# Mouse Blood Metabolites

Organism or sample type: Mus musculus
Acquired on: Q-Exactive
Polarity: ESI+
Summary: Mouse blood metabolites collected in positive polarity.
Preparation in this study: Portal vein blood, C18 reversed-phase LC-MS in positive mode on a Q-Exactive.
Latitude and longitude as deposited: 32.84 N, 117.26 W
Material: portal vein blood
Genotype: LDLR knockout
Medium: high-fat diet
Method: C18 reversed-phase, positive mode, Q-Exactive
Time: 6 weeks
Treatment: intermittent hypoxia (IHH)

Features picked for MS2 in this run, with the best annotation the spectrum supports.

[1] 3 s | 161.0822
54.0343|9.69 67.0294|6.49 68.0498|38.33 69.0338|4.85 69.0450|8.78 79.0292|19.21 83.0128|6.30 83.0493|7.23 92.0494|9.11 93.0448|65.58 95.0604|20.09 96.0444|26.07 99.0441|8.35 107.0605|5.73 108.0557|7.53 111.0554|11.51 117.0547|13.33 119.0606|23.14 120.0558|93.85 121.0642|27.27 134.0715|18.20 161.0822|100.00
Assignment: The ion is C8H9N4+.
Peak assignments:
- 161.0822 = C8H9N4+ (precursor)
- 134.0715 = C7H8N3+ (HCN lost)
- 120.0558 = C6H6N3+ (C2H3N lost)
- 119.0606 = C7H7N2+ (CH2N2 lost)
- 108.0557 = C5H6N3+ (C3H3N lost)
- 107.0605 = C6H7N2+ (C2H2N2 lost)
- 95.0604 = C5H7N2+ (C3H2N2 lost)
- 93.0448 = C5H5N2+ (C3H4N2 lost)
- 92.0494 = C6H6N+ (C2H3N3 lost)
- 79.0292 = C4H3N2+ (C4H6N2 lost)
- 69.0450 = C3H5N2+ (C5H4N2 lost)
- 68.0498 = C4H6N+ (C4H3N3 lost)
- 67.0294 = C3H3N2+ (C5H6N2 lost)
- 54.0343 = C3H4N+ (C5H5N3 lost)

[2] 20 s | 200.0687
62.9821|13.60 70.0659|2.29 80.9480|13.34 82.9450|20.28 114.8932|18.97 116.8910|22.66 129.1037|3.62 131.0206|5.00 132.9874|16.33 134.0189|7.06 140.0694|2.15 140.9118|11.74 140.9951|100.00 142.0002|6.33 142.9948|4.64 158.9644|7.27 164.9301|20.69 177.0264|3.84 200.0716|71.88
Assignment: No confident match or formula.

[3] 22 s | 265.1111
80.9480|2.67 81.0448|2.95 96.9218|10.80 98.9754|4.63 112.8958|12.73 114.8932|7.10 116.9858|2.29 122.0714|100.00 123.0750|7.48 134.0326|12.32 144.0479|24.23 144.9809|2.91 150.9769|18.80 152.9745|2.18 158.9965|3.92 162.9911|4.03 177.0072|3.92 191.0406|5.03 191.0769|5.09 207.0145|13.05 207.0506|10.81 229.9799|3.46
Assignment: The ion is C12H17N4OS+. Likely class: Diazines.
Peak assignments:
- 144.0479 = C6H10NOS+ (C6H7N3 lost)
- 122.0714 = C6H8N3+ (C6H9NOS lost)

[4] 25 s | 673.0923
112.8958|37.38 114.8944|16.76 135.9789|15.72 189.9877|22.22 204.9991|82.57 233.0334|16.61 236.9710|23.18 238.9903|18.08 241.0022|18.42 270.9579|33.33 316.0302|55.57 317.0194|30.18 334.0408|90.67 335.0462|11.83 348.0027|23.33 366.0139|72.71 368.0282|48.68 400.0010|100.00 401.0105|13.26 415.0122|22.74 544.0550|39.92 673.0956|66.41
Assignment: No confident match or formula.

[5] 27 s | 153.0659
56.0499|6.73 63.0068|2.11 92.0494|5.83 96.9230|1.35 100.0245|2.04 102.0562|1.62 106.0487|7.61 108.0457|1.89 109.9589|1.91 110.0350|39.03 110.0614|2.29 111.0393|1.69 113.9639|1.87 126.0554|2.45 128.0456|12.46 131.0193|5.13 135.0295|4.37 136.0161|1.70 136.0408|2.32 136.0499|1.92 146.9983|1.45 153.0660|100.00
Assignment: Ion C7H9N2O2+, likely [M+H]+ of C7H8N2O2; structure open.
Peak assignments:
- 153.0660 = C7H9N2O2+ (precursor)
- 126.0554 = C6H8NO2+ (HCN lost)
- 110.0614 = C6H8NO+ (HNCO lost)
- 108.0457 = C6H6NO+ (CH3NO lost)
- 92.0494 = C6H6N+ (CH3NO2 lost)
- 56.0499 = C3H6N+ (C4H3NO2 lost)
Chance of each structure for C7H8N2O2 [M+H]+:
- N1-Methyl-2-pyridone-5-carboxamide, Cn1cc(C(N)=O)ccc1=O, p=0.31
- 3-Amino-4-hydroxybenzamide, NC(=O)c1ccc(O)c(N)c1, p=0.08
- 3,4-Diaminobenzoic acid, Nc1ccc(C(=O)O)cc1N, p=0.04
- none of these, p=0.57
